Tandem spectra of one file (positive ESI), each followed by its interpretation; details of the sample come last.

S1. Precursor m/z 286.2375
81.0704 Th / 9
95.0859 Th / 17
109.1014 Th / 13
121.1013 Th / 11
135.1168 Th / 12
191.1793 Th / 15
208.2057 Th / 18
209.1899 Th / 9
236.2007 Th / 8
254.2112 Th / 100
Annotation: Ion formula C16H32NO3+; adduct and structure open. Eluted at 597 s.
Peak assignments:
  254.2112 C15H28NO2+ loss of CH4O
  236.2007 C15H26NO+ loss of CH6O2
  209.1899 C14H25O+ loss of C2H7NO2
  208.2057 C14H26N+ loss of C2H6O3
  191.1793 C14H23+ loss of C2H9NO3
  135.1168 C10H15+ loss of C6H17NO3
  121.1013 C9H13+ loss of C7H19NO3
  109.1014 C8H13+ loss of C8H19NO3
  95.0859 C7H11+ loss of C9H21NO3
  81.0704 C6H9+

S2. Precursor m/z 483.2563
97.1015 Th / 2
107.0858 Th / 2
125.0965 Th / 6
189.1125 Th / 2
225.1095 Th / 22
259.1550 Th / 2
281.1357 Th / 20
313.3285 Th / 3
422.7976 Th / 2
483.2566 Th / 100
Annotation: Likely formula C23H40O9 ([M+Na]+, ion C23H40NaO9+). Eluted at 600 s.
Peak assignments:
  483.2566 precursor
  281.1357 C13H22NaO5+
  259.1550 C13H23O5+
  225.1095 C10H18NaO4+
  189.1125 C9H17O4+
  125.0965 C8H13O+
  107.0858 C8H11+
  97.1015 C7H13+

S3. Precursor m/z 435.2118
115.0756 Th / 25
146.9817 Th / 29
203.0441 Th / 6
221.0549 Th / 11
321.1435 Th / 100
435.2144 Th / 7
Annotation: Likely formula C18H37O8P ([M+Na]+, ion C18H37NaO8P+). Likely class: Organic phosphoric acids and derivatives. Eluted at 609 s.
Peak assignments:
  435.2144 precursor
  321.1435 C12H27NaO6P+ loss of C6H10O2
  221.0549 C6H15NaO5P+
  203.0441 C6H13NaO4P+
  146.9817 C2H5NaO4P+
  115.0756 C6H11O2+
Chance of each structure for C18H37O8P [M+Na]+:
  0.11 bis(2-butoxyethyl) 2-(4-oxobutoxy)ethyl phosphate, CCCCOCCOP(=O)(OCCOCCCC)OCCOCCCC=O
  0.08 CCCCOCCOP(=O)(OCCOCCCC)OCCOC(=O)CCC (in silico)
  0.03 CCCCOCCOP(=O)(OCCOCCCC)OCCOC(=O)C(C)C (in silico)
  0.78 something else

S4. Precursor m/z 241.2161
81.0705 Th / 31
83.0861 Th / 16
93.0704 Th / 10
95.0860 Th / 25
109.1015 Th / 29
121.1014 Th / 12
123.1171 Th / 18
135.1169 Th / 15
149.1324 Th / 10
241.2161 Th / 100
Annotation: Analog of FA 20:2; mass difference -68.0626, -C5H8. Ion C15H29O2+, neutral C15H28O2. Treat the relationship as a lead only. Eluted at 614 s.
Peak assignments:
  241.2161 precursor
  123.1171 C9H15+ loss of C6H14O2
  121.1014 C9H13+ loss of C6H16O2
  109.1015 C8H13+ loss of C7H16O2
  95.0860 C7H11+ loss of C8H18O2
  93.0704 C7H9+ loss of C8H20O2
  83.0861 C6H11+ loss of C9H18O2
  81.0705 C6H9+ loss of C9H20O2

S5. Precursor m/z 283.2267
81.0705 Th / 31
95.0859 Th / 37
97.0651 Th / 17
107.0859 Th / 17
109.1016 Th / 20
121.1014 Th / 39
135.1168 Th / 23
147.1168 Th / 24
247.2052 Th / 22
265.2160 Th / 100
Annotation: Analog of FA 18:2;O; mass difference -14.0157, -CH2. Ion C17H31O3+, neutral C17H30O3. Suggests one CH2 fewer (demethylated form or lower homolog). Treat the relationship as a lead only. Eluted at 616 s.
Peak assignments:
  265.2160 C17H29O2+ loss of H2O
  247.2052 C17H27O+ loss of 2 H2O
  147.1168 C11H15+ loss of C6H16O3
  135.1168 C10H15+ loss of C7H16O3
  121.1014 C9H13+ loss of C8H18O3
  109.1016 C8H13+ loss of C9H18O3
  107.0859 C8H11+ loss of C9H20O3
  97.0651 C6H9O+ loss of C11H22O2
  95.0859 C7H11+ loss of C10H20O3
  81.0705 C6H9+

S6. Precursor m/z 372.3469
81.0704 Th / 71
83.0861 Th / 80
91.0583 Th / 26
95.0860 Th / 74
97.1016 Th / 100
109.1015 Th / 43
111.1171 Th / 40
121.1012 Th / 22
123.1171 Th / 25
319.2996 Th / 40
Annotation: Ion formula C22H46NO3+; adduct and structure open. Eluted at 628 s.
Peak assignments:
  319.2996 C22H39O+ loss of 2 H2O + NH3
  123.1171 C9H15+
  121.1012 C9H13+
  111.1171 C8H15+
  109.1015 C8H13+
  97.1016 C7H13+
  95.0860 C7H11+
  83.0861 C6H11+
  81.0704 C6H9+

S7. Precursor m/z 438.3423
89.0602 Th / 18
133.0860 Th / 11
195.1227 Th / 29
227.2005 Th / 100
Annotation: Likely formula C22H44O7 ([M+NH4]+, ion C22H48NO7+). Eluted at 636 s.
Peak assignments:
  227.2005 C14H27O2+
  195.1227 C8H19O5+
  133.0860 C6H13O3+
  89.0602 C4H9O2+
Chance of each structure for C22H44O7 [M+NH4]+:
  0.44 CCCCCCCCCCCC(=O)OCCOCCOCCOCCOCCO
  0.56 something else

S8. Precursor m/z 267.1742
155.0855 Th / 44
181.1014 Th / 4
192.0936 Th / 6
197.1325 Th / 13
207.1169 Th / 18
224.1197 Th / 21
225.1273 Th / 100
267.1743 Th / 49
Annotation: Ion formula C19H23O+; adduct and structure open. Eluted at 638 s.
Peak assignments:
  267.1743 precursor
  225.1273 C16H17O+ loss of C3H6
  224.1197 C16H16O+•
  207.1169 C16H15+ loss of C3H8O
  197.1325 C15H17+ loss of C4H6O
  181.1014 C14H13+ loss of C5H10O
  155.0855 C12H11+ loss of C7H12O

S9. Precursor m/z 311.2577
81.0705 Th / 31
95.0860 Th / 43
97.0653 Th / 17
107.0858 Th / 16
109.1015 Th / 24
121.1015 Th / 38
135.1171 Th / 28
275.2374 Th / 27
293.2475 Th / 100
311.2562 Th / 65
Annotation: Level 3: related to FA 20:2, with +O -CH2 (+1.9793 Da). Ion C19H35O3+, neutral C19H34O3. The scaffold is a hypothesis. Eluted at 642 s.
Peak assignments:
  311.2562 precursor
  293.2475 C19H33O2+ loss of H2O
  275.2374 C19H31O+ loss of 2 H2O
  135.1171 C10H15+ loss of C9H20O3
  121.1015 C9H13+ loss of C10H22O3
  109.1015 C8H13+
  107.0858 C8H11+
  97.0653 C6H9O+
  95.0860 C7H11+
  81.0705 C6H9+

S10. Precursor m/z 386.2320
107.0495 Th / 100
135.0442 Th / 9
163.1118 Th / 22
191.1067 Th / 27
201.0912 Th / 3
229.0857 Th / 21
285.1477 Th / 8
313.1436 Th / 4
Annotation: Likely formula C23H28O4 ([M+NH4]+, ion C23H32NO4+). Eluted at 644 s.
Peak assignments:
  229.0857 C14H13O3+ loss of C9H19NO
  191.1067 C12H15O2+ loss of C11H17NO2
  163.1118 C11H15O+
  135.0442 C8H7O2+
  107.0495 C7H7O+
Chance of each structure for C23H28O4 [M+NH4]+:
  0.12 CC(C)(C)c1cc(C=O)cc(Cc2cc(C=O)cc(C(C)(C)C)c2O)c1O
  0.03 CC(C)(C)c1cc(Cc2ccc(OC=O)c(C(C)(C)C)c2)ccc1OC=O (in silico)
  0.85 something else

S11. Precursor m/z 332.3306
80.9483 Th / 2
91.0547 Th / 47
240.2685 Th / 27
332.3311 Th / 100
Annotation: Ion formula C23H42N+; adduct and structure open. Eluted at 646 s.
Peak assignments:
  332.3311 precursor
  240.2685 C16H34N+ loss of C7H8
  91.0547 C7H7+

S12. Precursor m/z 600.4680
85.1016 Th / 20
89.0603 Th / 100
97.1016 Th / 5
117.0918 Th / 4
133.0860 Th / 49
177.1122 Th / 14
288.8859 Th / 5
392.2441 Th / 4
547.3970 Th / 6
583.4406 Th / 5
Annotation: [M+NH4]+ of C30H62O10. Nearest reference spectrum Polidocanol, CCCCCCCCCCCCOCCOCCOCCOCCOCCOCCOCCOCCOCCO; the fit is partial, so an isomer is as likely. Branching and double-bond position are not determined by this spectrum. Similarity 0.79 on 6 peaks. Eluted at 649 s.
Peak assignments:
  583.4406 C30H63O10+ loss of NH3
  177.1122 C8H17O4+
  133.0860 C6H13O3+
  117.0918 C6H13O2+
  89.0603 C4H9O2+
  85.1016 C6H13+

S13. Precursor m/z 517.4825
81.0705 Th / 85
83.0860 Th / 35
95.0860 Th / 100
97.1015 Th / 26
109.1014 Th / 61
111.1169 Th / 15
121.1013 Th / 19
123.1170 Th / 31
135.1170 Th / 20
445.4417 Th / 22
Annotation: Likely formula C31H64O5 ([M+H]+, ion C31H65O5+). Likely class: Fatty Acyls. Eluted at 649 s.
Peak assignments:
  445.4417 C31H57O+ loss of H8O4
  135.1170 C10H15+
  123.1170 C9H15+
  121.1013 C9H13+
  111.1169 C8H15+
  109.1014 C8H13+
  97.1015 C7H13+
  95.0860 C7H11+
  83.0860 C6H11+
  81.0705 C6H9+

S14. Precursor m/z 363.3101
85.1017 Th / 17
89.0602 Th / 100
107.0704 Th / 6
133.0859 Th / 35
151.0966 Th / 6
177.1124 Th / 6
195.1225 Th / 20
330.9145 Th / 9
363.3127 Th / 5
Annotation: Ion formula C20H43O5+; adduct and structure open. Eluted at 652 s.
Peak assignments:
  363.3127 precursor
  195.1225 C8H19O5+ loss of C12H24
  151.0966 C6H15O4+
  107.0704 C4H11O3+
  85.1017 C6H13+

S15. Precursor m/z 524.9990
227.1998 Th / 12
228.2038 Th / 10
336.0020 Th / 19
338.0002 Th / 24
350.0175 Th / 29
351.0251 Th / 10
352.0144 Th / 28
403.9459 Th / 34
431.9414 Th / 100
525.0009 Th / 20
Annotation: Unassigned. Eluted at 653 s.

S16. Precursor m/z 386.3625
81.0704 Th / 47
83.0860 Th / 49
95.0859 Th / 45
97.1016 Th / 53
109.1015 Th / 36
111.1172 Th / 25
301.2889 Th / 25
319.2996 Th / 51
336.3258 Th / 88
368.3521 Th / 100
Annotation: Likely formula C23H47NO3 ([M+H]+, ion C23H48NO3+). Likely class: Fatty Acyls. Eluted at 657 s.
Peak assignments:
  368.3521 C23H46NO2+ loss of H2O
  336.3258 C22H42NO+ loss of CH6O2
  319.2996 C22H39O+ loss of CH9NO2
  301.2889 C22H37+ loss of CH11NO3
  111.1172 C8H15+
  109.1015 C8H13+
  97.1016 C7H13+
  95.0859 C7H11+
  83.0860 C6H11+
  81.0704 C6H9+

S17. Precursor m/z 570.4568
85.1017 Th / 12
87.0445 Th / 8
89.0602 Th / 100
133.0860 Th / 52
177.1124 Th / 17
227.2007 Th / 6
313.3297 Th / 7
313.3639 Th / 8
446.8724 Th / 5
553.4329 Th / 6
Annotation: Likely formula C29H60O9 ([M+NH4]+, ion C29H64NO9+). Likely class: Organooxygen compounds. Eluted at 663 s.
Peak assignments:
  553.4329 C29H61O9+ loss of NH3
  227.2007 C14H27O2+
  177.1124 C8H17O4+
  133.0860 C6H13O3+
  89.0602 C4H9O2+
  87.0445 C4H7O2+
  85.1017 C6H13+
Chance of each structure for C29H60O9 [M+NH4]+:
  0.26 CCCCCCCCCCCC(C)OCCOCCOCCOCCOCCOCCOCCOCCO
  0.14 CCCCCCCCCCCCCOCCOCCOCCOCCOCCOCCOCCOCCO
  0.04 CCCCCCCCCCC(CC)OCCOCCOCCOCCOCCOCCOCCOCCO (in silico)
  0.03 CCCCCCC(CCCCCC)OCCOCCOCCOCCOCCOCCOCCOCCO (in silico)
  0.53 something else

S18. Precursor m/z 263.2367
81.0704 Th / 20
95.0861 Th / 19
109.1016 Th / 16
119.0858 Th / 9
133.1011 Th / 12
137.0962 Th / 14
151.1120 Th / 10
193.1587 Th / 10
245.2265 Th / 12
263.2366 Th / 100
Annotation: Ion formula C18H31O+; adduct and structure open. Eluted at 672 s.
Peak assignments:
  263.2366 precursor
  245.2265 C18H29+ loss of H2O
  193.1587 C13H21O+ loss of C5H10
  151.1120 C10H15O+ loss of C8H16
  137.0962 C9H13O+ loss of C9H18
  133.1011 C10H13+ loss of C8H18O
  119.0858 C9H11+ loss of C9H20O
  109.1016 C8H13+ loss of C10H18O
  95.0861 C7H11+ loss of C11H20O
  81.0704 C6H9+ loss of C12H22O

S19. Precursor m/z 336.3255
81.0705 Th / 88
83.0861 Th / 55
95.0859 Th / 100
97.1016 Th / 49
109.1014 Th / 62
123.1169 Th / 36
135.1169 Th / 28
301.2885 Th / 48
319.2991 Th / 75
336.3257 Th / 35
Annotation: Ion formula C22H42NO+; adduct and structure open. Eluted at 707 s.
Peak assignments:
  336.3257 precursor
  319.2991 C22H39O+ loss of NH3
  301.2885 C22H37+ loss of H2O + NH3
  135.1169 C10H15+
  123.1169 C9H15+
  109.1014 C8H13+
  97.1016 C7H13+
  95.0859 C7H11+
  83.0861 C6H11+
  81.0705 C6H9+

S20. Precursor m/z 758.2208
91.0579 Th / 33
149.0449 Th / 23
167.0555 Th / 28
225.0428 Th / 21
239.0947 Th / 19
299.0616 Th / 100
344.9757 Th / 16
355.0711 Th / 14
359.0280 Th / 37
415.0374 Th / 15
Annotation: No annotation. Eluted at 716 s.

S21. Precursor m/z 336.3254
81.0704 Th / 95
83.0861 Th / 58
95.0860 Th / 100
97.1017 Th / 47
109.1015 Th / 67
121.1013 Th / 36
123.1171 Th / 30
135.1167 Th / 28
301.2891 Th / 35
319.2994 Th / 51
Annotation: Ion formula C22H42NO+; adduct and structure open. Eluted at 728 s.
Peak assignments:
  319.2994 C22H39O+ loss of NH3
  301.2891 C22H37+ loss of H2O + NH3
  135.1167 C10H15+
  123.1171 C9H15+
  121.1013 C9H13+
  109.1015 C8H13+
  97.1017 C7H13+
  95.0860 C7H11+
  83.0861 C6H11+
  81.0704 C6H9+

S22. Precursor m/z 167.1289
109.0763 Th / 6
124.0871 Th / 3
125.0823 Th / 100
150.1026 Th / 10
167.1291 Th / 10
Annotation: Likely formula C8H14N4 ([M+H]+, ion C8H15N4+). Eluted at 757 s.
Peak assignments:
  167.1291 precursor
  150.1026 C8H12N3+ loss of NH3
  125.0823 C5H9N4+ loss of C3H6
  109.0763 C6H9N2+ loss of C2H6N2

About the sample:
Instrument: Q Exactive
Study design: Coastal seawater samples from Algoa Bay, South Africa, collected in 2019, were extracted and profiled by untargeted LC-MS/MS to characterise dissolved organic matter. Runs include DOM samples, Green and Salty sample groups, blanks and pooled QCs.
Sample: run type: blank
Study: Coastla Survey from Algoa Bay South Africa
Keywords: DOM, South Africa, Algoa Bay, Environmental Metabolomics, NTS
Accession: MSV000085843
